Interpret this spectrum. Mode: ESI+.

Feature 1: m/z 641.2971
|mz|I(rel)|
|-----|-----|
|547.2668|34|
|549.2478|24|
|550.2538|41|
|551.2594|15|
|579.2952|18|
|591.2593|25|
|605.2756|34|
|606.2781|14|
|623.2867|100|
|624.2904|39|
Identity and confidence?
Best formula C36H43ClF2N2O4 as [M+H]+; not identified further. RT = 219 s.
Assigned peaks: 579.2952: C35H42ClF2N2O+ (loss of CH2O3); 591.2593: C35H38ClF2N2O2+ (loss of CH6O2); 605.2756: C36H40ClF2N2O2+ (loss of 2 H2O); 623.2867: C36H42ClF2N2O3+ (loss of H2O)

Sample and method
Organism: Pseudo-nitzschia multistriata
Instrument: impact HD
Study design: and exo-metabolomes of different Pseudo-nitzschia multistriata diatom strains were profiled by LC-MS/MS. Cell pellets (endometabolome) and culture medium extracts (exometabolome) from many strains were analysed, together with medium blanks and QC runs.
Material: cells (endometabolome)
Data set: Pseudo-nitzschia multistriata
Keywords: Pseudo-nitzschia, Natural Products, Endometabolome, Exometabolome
